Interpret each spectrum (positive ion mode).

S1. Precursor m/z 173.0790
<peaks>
173.078; 100 C8H13O4+ (precursor),
155.070; 41 C8H11O3+,
111.042; 38 C6H7O2+,
101.058; 11 C5H9O2+,
116.046; 9,
144.038; 9,
145.046; 8,
127.075; 8 C7H11O2+,
113.095; 6,
128.061; 5,
162.061; 5,
138.031; 5,
145.085; 5 C7H13O3+,
154.963; 5,
107.049; 4 C7H7O+,
158.968; 4
</peaks>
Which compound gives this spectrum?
The ion is C8H13O4+. May be an in-source fragment. It comes off at 2.7 min.

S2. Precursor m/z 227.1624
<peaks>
209.151; 100 C13H21O2+,
151.109; 62 C10H15O+,
191.142; 51 C13H19O+,
109.099; 48 C8H13+,
133.099; 41 C10H13+,
127.111; 33 C8H15O+,
169.122; 30 C10H17O2+,
131.083; 20 C10H11+,
167.143; 20 C11H19O+,
99.078; 18,
149.129; 18,
137.095; 18 C9H13O+,
135.081; 17,
127.074; 17 C7H11O2+,
107.084; 17 C8H11+,
123.079; 14 C8H11O+,
173.129; 13,
153.086; 13,
139.109; 11 C9H15O+,
210.155; 11,
119.089; 11,
163.148; 11 C12H19+,
153.109; 9,
123.113; 9,
104.058; 8,
217.059; 8,
181.155; 8,
211.142; 8
</peaks>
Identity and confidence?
C13H23O3+; most likely C13H22O3 as [M+H]+. No structure assigned. It comes off at 2.9 min.

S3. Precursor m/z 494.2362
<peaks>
297.146; 100 C19H21O3+,
107.047; 68 C7H7O+,
315.156; 61 C19H23O4+,
133.061; 44,
316.159; 27,
149.061; 24 C9H9O2+,
298.145; 24,
105.068; 16 C8H9+,
295.125; 16,
177.090; 16 C11H13O2+,
121.064; 14 C8H9O+,
491.254; 13,
134.068; 13,
211.077; 13,
219.080; 12 C16H11O+,
265.069; 12 C13H13O6+,
279.134; 11,
165.088; 11 C10H13O2+,
181.048; 11 C9H9O4+,
317.152; 11 C22H21O2+,
335.092; 10,
337.096; 10,
237.090; 9 C16H13O2+,
295.078; 9 C14H15O7+,
313.147; 9 C12H25O9+,
379.189; 9 C24H27O4+,
320.088; 8,
252.070; 8 C8H14NO8+
</peaks>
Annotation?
The ion is C25H36NO9+. Likely class: Diarylheptanoids. It comes off at 3.2 min.

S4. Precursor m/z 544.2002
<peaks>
181.048; 100 C9H9O4+,
337.102; 35,
343.101; 33 C15H19O9+,
185.079; 20 C9H13O4+,
199.058; 11 C9H11O5+,
182.050; 9,
344.106; 8,
154.063; 8 C11H8N+,
153.053; 6 C8H9O3+,
338.106; 6,
125.059; 5 C7H9O2+,
140.047; 5,
325.087; 5 C15H17O8+,
186.082; 5,
139.035; 5,
233.074; 5,
171.065; 4 C8H11O4+
</peaks>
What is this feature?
The ion is C24H34NO13+. Likely class: Tannins. It comes off at 3.2 min.

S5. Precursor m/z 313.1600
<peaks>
313.161; 100 C14H26NaO6+ (precursor),
149.059; 22 C9H9O2+,
105.031; 5,
150.065; 2,
279.141; 1,
311.242; 1,
277.175; 1,
155.087; 1 C12H11+,
207.087; 1 C8H15O6+,
212.119; 1,
214.072; 1,
155.038; 1,
177.093; 1,
295.187; 1,
138.031; 1,
209.114; 1,
247.116; 1,
275.203; 1,
163.144; 1,
171.103; 1,
192.055; 1,
195.020; 1,
247.197; 1,
175.060; 1 C7H11O5+,
204.134; 1,
244.078; 1,
277.083; 1
</peaks>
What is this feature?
C14H26NaO6+; most likely C14H26O6 as [M+Na]+. No structure assigned. Likely class: Fatty Acyls. Another ion of the same compound would help confirm this. It comes off at 3.4 min.

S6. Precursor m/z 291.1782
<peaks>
201.111; 100 C10H17O4+,
129.053; 33 C6H9O3+,
273.168; 33 C14H25O5+,
111.042; 20 C6H7O2+,
183.099; 17,
202.113; 15,
274.173; 14,
101.058; 5 C5H9O2+,
289.104; 5
</peaks>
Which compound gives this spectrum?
C14H27O6+; most likely C14H26O6 as [M+H]+. No structure assigned. Likely class: Fatty Acyls. It comes off at 3.4 min.
Chance of each structure for C14H26O6 [M+H]+: 0.09 bis(2-hydroxybutyl) hexanedioate, CCC(O)COC(=O)CCCCC(=O)OCC(O)CC; 0.08 bis(3-hydroxybutyl) hexanedioate, CC(O)CCOC(=O)CCCCC(=O)OCCC(C)O; 0.03 bis(3-hydroxy-2-methylpropyl) hexanedioate, CC(CO)COC(=O)CCCCC(=O)OCC(C)CO; 0.80 none of these

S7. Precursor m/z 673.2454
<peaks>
151.038; 100 C8H7O3+,
313.090; 47 C14H17O8+,
327.158; 11 C20H23O4+,
137.058; 9 C8H9O2+,
169.049; 8 C8H9O4+,
181.047; 7 C9H9O4+,
295.084; 7,
345.170; 6,
152.040; 5,
277.072; 4,
314.092; 4,
331.151; 4 C19H23O5+,
163.074; 4 C10H11O2+
</peaks>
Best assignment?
C34H41O14+; most likely C34H40O14 as [M+H]+. No structure assigned. It comes off at 3.4 min.
Chance of each structure for C34H40O14 [M+H]+: 0.05 COc1cc(OC2OC(COC(=O)c3ccc(O)c(OC)c3)C(O)C(O)C2O)cc(C2Oc3c(OC)cc(CCCO)cc3C2CO)c1; 0.05 Saccharumoside A, COc1cc(C(=O)OCC2OC(Oc3ccc(C4Oc5c(OC)cc(CCCO)cc5C4CO)cc3OC)C(O)C(O)C2O)ccc1O; 0.90 none of these

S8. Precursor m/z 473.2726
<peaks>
473.272; 100 C24H41O9+ (precursor),
401.217; 37 C20H33O8+,
201.111; 18 C10H17O4+,
111.042; 17 C6H7O2+,
261.108; 9,
402.217; 9,
255.153; 8,
245.136; 8 C12H21O5+,
455.262; 8 C24H39O8+,
453.332; 6,
265.127; 6 C11H21O7+,
202.121; 6,
471.173; 6,
470.260; 5,
123.045; 5 C7H7O2+,
366.661; 5,
314.136; 4,
357.273; 4,
228.106; 4,
277.137; 4,
297.185; 4,
317.170; 4,
359.169; 4 C17H27O8+,
453.253; 4,
97.065; 4 C6H9O+,
247.150; 4 C12H23O5+,
333.115; 4 C14H21O9+,
334.175; 4
</peaks>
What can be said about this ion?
The ion is C24H41O9+. Another ion of the same compound would help confirm this. It comes off at 4.6 min.

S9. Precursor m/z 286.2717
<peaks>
268.262; 100 C17H34NO+,
269.264; 27,
238.250; 22 C16H32N+,
250.250; 9 C17H32N+,
270.216; 7,
158.059; 5,
95.089; 4,
197.041; 4,
109.103; 4,
240.271; 4,
131.111; 4
</peaks>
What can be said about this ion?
C17H36NO2+; most likely C17H35NO2 as [M+H]+. No structure assigned. It comes off at 5.1 min.

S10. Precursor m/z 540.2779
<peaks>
177.089; 100 C11H13O2+,
201.110; 98 C10H17O4+,
377.196; 95 C21H29O6+,
105.032; 56 C7H5O+,
523.250; 46 C27H39O10+,
401.216; 38 C20H33O8+,
395.205; 30 C21H31O7+,
178.093; 29,
507.497; 26,
111.045; 24 C6H7O2+,
505.244; 21 C27H37O9+,
123.043; 20 C7H7O2+,
179.095; 13,
480.482; 13,
378.200; 13,
506.246; 13,
202.113; 12,
345.190; 12 C17H29O7+,
489.484; 11,
129.053; 11 C6H9O3+,
379.202; 11,
329.155; 10 C16H25O7+,
524.250; 10 C26H38NO10+,
121.972; 9,
403.212; 9 C23H31O6+,
500.983; 9,
393.093; 9,
401.092; 9
</peaks>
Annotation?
C27H42NO10+; most likely C27H38O10 as [M+NH4]+. No structure assigned. It comes off at 5.7 min.

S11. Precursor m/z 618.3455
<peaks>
601.321; 100 C30H49O12+,
602.321; 32 C29H48NO12+,
201.112; 24 C10H17O4+,
111.043; 23 C6H7O2+,
101.058; 15 C5H9O2+,
105.032; 13 C7H5O+,
320.134; 13 C13H22NO8+,
177.089; 12 C11H13O2+,
438.352; 9 C26H48NO4+,
603.322; 7,
129.054; 7 C6H9O3+,
119.084; 6 C9H11+,
183.100; 6 C10H15O3+,
321.107; 6 C20H17O4+,
123.042; 6 C7H7O2+,
202.116; 6,
604.333; 5 C29H50NO12+,
600.412; 5,
321.233; 5,
601.484; 5,
456.363; 5 C26H50NO5+,
203.076; 4
</peaks>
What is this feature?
The ion is C30H52NO12+. It comes off at 6.1 min.

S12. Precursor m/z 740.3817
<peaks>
177.089; 100 C11H13O2+,
740.383; 80 C37H58NO14+ (precursor),
201.110; 59 C10H17O4+,
377.192; 55,
105.031; 45,
401.216; 41 C20H33O8+,
577.304; 23,
529.257; 20 C26H41O11+,
723.363; 18 C37H55O14+,
402.228; 17,
111.043; 16 C6H7O2+,
595.304; 16 C31H47O11+,
578.305; 16 C34H44NO7+,
129.052; 16,
395.199; 14 C28H27O2+,
601.330; 13 C34H49O9+,
378.200; 13,
530.265; 13,
705.342; 13 C37H53O13+,
724.365; 11,
101.058; 10 C5H9O2+,
603.320; 9,
545.252; 8 C26H41O12+,
203.122; 7,
273.171; 7,
123.041; 7,
255.153; 7,
381.154; 7 C19H25O8+
</peaks>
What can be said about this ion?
The ion is C37H58NO14+. It comes off at 6.4 min.

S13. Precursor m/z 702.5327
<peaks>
702.534; 100 C35H76NO12+ (precursor),
685.508; 17 C35H73O12+,
686.506; 9 C34H72NO12+,
133.086; 6 C6H13O3+,
503.303; 6 C22H47O12+,
365.135; 5,
605.423; 4,
177.110; 4 C8H17O4+,
687.509; 3,
606.436; 3,
271.256; 2,
353.221; 2,
699.422; 2,
700.414; 2,
309.192; 2,
315.290; 2 C19H39O3+,
700.515; 2,
227.240; 2,
553.430; 2 C29H61O9+,
163.072; 2,
343.141; 2,
359.309; 2,
397.232; 2,
536.428; 2,
371.213; 2,
134.091; 1,
159.098; 1,
161.125; 1
</peaks>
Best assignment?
The ion is C35H76NO12+. Likely class: Organooxygen compounds. It comes off at 6.6 min.

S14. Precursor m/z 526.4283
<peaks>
509.404; 100 C27H57O8+,
526.431; 88 C27H60NO8+ (precursor),
327.200; 42 C14H31O8+,
510.408; 35,
133.084; 21,
177.110; 19,
271.262; 8 C17H35O2+,
309.193; 7,
328.204; 7,
315.289; 7,
183.209; 6 C13H27+,
227.235; 6 C15H31O+,
221.137; 6,
511.410; 4
</peaks>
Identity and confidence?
C27H60NO8+; most likely C27H56O8 as [M+NH4]+. No structure assigned. Likely class: Organooxygen compounds. It comes off at 6.6 min.
Chance of each structure for C27H56O8 [M+NH4]+: 0.16 CC(C)CCCCCCCCCCOCCOCCOCCOCCOCCOCCOCCO; 0.13 CCCCCCCCCCCCCOCCOCCOCCOCCOCCOCCOCCO; 0.71 none of these

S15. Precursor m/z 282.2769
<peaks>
282.277; 100 C18H36NO+ (precursor),
247.242; 53 C18H31+,
265.250; 30 C18H33O+,
114.091; 14 C6H12NO+,
135.116; 13 C10H15+,
170.153; 12 C10H20NO+,
142.119; 11,
248.248; 11,
111.114; 10,
153.127; 10 C10H17O+,
243.232; 10,
165.161; 9 C12H21+,
181.164; 9,
150.136; 8,
111.080; 8 C7H11O+,
221.226; 7 C16H29+,
125.096; 7 C8H13O+,
226.214; 7 C14H28NO+,
139.110; 6 C9H15O+,
266.254; 6,
149.133; 6 C11H17+,
177.162; 6,
184.169; 6 C11H22NO+,
207.208; 6 C15H27+,
97.100; 6 C7H13+,
167.142; 6 C11H19O+,
121.098; 6,
122.101; 6
</peaks>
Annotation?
C18H36NO+; most likely C18H35NO as [M+H]+. No structure assigned. Likely class: Fatty Acyls. It comes off at 7.2 min.

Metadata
Sample origin: Homo sapiens
MS platform: maXis
Material: skin swab
Dataset: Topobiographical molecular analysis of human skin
